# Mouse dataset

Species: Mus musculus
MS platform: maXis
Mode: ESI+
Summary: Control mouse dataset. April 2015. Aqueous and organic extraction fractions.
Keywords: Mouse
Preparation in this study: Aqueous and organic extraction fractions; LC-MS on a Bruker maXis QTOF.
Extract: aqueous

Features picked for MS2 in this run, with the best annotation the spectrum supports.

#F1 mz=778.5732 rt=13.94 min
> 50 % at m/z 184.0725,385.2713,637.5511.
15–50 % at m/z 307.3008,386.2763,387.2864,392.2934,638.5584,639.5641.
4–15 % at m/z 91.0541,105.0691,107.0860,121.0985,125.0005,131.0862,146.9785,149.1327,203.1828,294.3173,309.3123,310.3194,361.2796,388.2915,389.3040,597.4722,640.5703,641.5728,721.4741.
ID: Ion formula C45H81NO7P+; adduct and structure open. Likely class: Glycerophospholipids.
Peak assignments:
  91.0541: C7H7+
  105.0691: C8H9+
  107.0860: C8H11+
  125.0005: C2H6O4P+
  131.0862: C10H11+
  149.1327: C11H17+
  294.3173: C20H40N+
  307.3008: C21H39O+
  309.3123: C21H41O+
  387.2864: C25H39O3+
  389.3040: C25H41O3+
  638.5584: C39H77NO3P+

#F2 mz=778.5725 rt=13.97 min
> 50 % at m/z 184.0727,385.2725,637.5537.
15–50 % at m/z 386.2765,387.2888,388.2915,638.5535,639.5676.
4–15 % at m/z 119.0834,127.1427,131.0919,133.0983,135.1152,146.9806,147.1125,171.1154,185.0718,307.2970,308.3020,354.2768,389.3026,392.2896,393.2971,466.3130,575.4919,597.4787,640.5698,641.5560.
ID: Ion formula C45H81NO7P+; adduct and structure open. Likely class: Glycerophospholipids.
Peak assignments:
  135.1152: C10H15+
  171.1154: C13H15+
  307.2970: C21H39O+
  387.2888: C25H39O3+
  389.3026: C25H41O3+
  393.2971: C24H41O4+
  637.5537: C43H73O3+
  639.5676: C43H75O3+

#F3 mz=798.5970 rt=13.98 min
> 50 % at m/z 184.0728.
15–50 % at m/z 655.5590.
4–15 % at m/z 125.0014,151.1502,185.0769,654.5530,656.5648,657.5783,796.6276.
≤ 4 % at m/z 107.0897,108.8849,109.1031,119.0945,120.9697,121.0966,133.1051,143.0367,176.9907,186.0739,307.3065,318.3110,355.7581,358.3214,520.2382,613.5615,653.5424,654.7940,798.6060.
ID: Ion formula C45H85NO8P+; adduct and structure open. Likely class: Glycerophospholipids.
Peak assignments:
  654.5530: C39H77NO4P+
  657.5783: C43H77O4+
  798.6060: C45H85NO8P+ (precursor)

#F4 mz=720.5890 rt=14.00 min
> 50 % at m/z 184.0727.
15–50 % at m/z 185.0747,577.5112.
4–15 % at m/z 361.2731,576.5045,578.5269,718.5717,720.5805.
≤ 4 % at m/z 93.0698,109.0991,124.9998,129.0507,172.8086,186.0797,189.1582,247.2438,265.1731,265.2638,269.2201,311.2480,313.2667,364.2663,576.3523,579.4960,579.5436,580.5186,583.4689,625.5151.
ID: Lipid: PC O-32:0 (C40H82NO7P, [M+H]+).
Peak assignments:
  361.2731: C23H37O3+
  576.5045: C33H71NO4P+
  578.5269: C33H73NO4P+
  720.5805: C40H83NO7P+ (precursor)

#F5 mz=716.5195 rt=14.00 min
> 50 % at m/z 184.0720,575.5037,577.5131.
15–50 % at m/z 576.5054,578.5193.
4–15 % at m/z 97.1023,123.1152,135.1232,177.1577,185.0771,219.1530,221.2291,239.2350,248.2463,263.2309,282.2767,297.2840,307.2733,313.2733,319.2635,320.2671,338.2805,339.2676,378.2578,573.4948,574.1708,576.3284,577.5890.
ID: Ion formula C39H75NO8P+; adduct and structure open. Likely class: Glycerophospholipids.
Peak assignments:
  97.1023: C7H13+
  123.1152: C9H15+
  239.2350: C16H31O+
  282.2767: C18H36NO+
  313.2733: C19H37O3+
  319.2635: C21H35O2+
  575.5037: C37H67O4+
  576.5054: C33H71NO4P+

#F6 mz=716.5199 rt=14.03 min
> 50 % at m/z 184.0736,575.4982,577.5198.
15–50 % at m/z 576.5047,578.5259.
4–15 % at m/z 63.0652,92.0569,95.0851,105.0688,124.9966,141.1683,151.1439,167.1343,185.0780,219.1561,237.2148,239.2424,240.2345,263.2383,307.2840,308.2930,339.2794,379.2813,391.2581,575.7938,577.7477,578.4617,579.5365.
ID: Ion formula C39H75NO8P+; adduct and structure open. Likely class: Glycerophospholipids.
Peak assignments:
  95.0851: C7H11+
  105.0688: C8H9+
  263.2383: C18H31O+
  308.2930: C20H38NO+
  379.2813: C23H39O4+
  575.4982: C37H67O4+
  576.5047: C33H71NO4P+
  577.5198: C37H69O4+
  579.5365: C37H71O4+

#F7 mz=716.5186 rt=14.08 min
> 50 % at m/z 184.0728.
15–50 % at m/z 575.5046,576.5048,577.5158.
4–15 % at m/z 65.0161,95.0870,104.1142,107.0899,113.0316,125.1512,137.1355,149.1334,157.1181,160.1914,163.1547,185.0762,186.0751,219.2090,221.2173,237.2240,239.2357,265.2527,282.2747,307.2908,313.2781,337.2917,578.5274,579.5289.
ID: Ion formula C39H75NO8P+; adduct and structure open. Likely class: Glycerophospholipids.
Peak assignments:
  149.1334: C11H17+
  219.2090: C16H27+
  239.2357: C16H31O+
  265.2527: C18H33O+
  575.5046: C37H67O4+
  576.5048: C33H71NO4P+
  577.5158: C37H69O4+

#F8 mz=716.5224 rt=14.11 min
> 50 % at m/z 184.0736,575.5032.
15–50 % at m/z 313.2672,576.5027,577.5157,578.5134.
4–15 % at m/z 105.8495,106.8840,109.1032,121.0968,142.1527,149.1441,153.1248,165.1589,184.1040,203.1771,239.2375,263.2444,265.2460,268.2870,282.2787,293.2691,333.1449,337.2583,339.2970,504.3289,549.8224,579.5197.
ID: Ion formula C39H75NO8P+; adduct and structure open. Likely class: Glycerophospholipids.
Peak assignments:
  203.1771: C15H23+
  239.2375: C16H31O+
  282.2787: C18H36NO+
  575.5032: C37H67O4+
  577.5157: C37H69O4+
  578.5134: C36H68NO4+

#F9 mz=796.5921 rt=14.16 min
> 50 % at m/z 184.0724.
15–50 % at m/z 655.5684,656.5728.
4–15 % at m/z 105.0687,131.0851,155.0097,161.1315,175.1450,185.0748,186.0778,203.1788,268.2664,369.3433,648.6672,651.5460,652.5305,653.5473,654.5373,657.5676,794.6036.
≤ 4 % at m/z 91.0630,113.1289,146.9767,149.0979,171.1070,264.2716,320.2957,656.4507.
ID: Ion formula C45H83NO8P+; adduct and structure open. Likely class: Glycerophospholipids.
Peak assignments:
  105.0687: C8H9+
  131.0851: C10H11+
  155.0097: C3H8O5P+
  161.1315: C12H17+
  203.1788: C15H23+
  651.5460: C40H76O4P+
  655.5684: C43H75O4+

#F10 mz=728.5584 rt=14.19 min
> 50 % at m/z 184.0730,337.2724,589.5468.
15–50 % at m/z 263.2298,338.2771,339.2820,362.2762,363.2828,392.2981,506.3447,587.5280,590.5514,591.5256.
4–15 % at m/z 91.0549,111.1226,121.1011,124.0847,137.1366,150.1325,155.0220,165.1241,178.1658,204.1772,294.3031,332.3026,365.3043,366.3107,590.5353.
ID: Tentative composition C41H79NO7P+. Likely class: Glycerophospholipids.
Peak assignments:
  91.0549: C7H7+
  121.1011: C9H13+
  337.2724: C21H37O3+
  365.3043: C23H41O3+

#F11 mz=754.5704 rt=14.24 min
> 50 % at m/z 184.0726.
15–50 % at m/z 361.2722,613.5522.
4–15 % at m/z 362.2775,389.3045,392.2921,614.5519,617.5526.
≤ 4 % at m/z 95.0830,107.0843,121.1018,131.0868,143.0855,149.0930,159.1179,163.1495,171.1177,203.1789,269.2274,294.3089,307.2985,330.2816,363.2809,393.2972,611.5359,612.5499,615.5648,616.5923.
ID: Ion formula C43H81NO7P+; adduct and structure open. Likely class: Glycerophospholipids.
Peak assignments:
  361.2722: C23H37O3+
  389.3045: C25H41O3+
  613.5522: C41H73O3+
  614.5519: C40H72NO3+
  617.5526: C40H73O4+

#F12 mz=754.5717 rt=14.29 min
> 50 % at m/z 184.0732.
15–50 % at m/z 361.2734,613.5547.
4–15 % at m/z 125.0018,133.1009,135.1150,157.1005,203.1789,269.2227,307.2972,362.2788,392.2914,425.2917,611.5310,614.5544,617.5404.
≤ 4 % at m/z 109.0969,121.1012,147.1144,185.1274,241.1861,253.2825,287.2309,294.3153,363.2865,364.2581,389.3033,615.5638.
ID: Ion formula C43H81NO7P+; adduct and structure open. Likely class: Glycerophospholipids.
Peak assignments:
  133.1009: C10H13+
  135.1150: C10H15+
  157.1005: C12H13+
  203.1789: C15H23+
  269.2227: C20H29+
  307.2972: C21H39O+
  361.2734: C23H37O3+
  613.5547: C41H73O3+

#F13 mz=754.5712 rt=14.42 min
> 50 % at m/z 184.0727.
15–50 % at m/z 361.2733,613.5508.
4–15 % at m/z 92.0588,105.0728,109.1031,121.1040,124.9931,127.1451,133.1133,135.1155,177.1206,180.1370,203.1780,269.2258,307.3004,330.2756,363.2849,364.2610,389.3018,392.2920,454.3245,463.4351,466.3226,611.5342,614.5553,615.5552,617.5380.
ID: Ion formula C43H81NO7P+; adduct and structure open. Likely class: Glycerophospholipids.
Peak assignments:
  135.1155: C10H15+
  180.1370: C11H18NO+
  203.1780: C15H23+
  269.2258: C20H29+
  307.3004: C21H39O+
  361.2733: C23H37O3+
  363.2849: C23H39O3+
  389.3018: C25H41O3+
  454.3245: C22H49NO6P+
  613.5508: C41H73O3+

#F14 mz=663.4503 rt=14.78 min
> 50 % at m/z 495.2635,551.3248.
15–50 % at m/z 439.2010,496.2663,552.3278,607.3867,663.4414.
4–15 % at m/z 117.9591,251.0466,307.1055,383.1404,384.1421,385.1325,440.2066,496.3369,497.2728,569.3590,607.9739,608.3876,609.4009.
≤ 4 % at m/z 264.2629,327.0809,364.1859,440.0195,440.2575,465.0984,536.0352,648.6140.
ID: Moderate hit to Tris(2,4-di-tert-butylphenyl)phosphate, CC(C)(C)c1ccc(OP(=O)(Oc2ccc(C(C)(C)C)cc2C(C)(C)C)Oc2ccc(C(C)(C)C)cc2C(C)(C)C)c(C(C)(C)C)c1; C42H63O4P as [M+H]+. The formula is firmer than the structure. Class: Organic phosphoric acids and derivatives.
Peak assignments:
  383.1404: C22H24O4P+
  439.2010: C26H32O4P+
  495.2635: C30H40O4P+
  551.3248: C34H48O4P+
  607.3867: C38H56O4P+ (loss of C4H8)
  609.4009: C38H58O4P+ (loss of C4H6)

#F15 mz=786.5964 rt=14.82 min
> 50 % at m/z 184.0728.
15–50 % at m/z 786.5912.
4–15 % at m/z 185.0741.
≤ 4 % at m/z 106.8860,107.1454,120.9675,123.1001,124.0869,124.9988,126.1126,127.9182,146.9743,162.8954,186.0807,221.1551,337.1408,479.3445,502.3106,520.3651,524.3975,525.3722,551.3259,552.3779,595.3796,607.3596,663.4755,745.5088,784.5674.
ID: Fragments are those of a phosphatidylcholine. Mass fits PC 36:2, C44H84NO8P, as [M+H]+. Only the total of carbons and double bonds is known.

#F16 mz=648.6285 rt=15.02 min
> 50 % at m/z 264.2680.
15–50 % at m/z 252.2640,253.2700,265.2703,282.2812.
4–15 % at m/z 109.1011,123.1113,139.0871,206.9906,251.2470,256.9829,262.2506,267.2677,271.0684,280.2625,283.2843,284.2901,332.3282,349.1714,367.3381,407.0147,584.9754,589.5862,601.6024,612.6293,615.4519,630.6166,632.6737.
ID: Head-group and chain ions give ceramide: Cer 18:1;O2/24:1, C42H81NO3, [M+H]+.
Peak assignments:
  109.1011: C8H13+
  262.2506: C18H32N+
  264.2680: C18H34N+
  267.2677: C18H35O+
  280.2625: C18H34NO+
  332.3282: C23H42N+
  589.5862: C40H77O2+ (loss of C2H5NO)
  630.6166: C42H80NO2+ (loss of H2O)

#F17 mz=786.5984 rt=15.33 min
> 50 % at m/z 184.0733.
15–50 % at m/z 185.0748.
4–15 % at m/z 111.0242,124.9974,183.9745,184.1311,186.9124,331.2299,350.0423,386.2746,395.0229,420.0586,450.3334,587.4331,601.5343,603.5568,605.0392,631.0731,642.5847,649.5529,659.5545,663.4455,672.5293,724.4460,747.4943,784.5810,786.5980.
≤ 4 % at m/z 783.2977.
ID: Level 3: PC 36:2 | C44H84NO8P | [M+H]+. Only the total of carbons and double bonds is known.
Peak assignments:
  184.1311: C10H18NO2+
  450.3334: C23H49NO5P+
  672.5293: C38H75NO6P+
  786.5980: C44H85NO8P+ (precursor)

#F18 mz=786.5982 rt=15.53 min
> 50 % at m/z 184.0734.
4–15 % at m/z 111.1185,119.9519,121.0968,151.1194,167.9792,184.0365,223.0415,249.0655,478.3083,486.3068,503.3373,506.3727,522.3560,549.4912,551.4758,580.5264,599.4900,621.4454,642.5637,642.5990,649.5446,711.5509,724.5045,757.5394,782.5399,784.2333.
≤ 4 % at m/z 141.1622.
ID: Fragments are those of a phosphatidylcholine. Mass fits PC 36:2, C44H84NO8P, as [M+H]+.
Peak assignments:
  184.0365: C4H11NO5P+
  249.0655: C13H14O3P+
  522.3560: C26H53NO7P+
  551.4758: C31H68O5P+
  580.5264: C36H70NO4+
  621.4454: C33H66O8P+
  642.5990: C39H80NO5+

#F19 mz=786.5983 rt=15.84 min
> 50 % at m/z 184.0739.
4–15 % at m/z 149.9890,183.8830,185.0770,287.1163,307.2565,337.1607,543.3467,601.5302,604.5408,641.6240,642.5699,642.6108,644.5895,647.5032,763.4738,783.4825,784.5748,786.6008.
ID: phosphatidylcholine; PC 36:2; C44H84NO8P; [M+H]+. Sum composition; the individual chains are not resolved.
Peak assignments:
  543.3467: C29H52O7P+
  647.5032: C36H72O7P+
  786.6008: C44H85NO8P+ (precursor)

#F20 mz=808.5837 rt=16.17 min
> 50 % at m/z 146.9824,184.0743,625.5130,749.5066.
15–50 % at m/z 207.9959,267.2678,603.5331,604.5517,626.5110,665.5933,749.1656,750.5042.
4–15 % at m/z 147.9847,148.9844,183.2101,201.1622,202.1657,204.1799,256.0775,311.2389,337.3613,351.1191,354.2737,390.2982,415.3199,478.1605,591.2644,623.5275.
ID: Ion formula C44H84NNaO8P+; adduct and structure open. Likely class: Glycerophospholipids. This ion alone may not settle the call.
Peak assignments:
  183.2101: C13H27+
  267.2678: C18H35O+
  749.5066: C41H75NaO8P+ (loss of C3H9N)
  750.5042: C40H74NNaO8P+ (loss of C4H10)
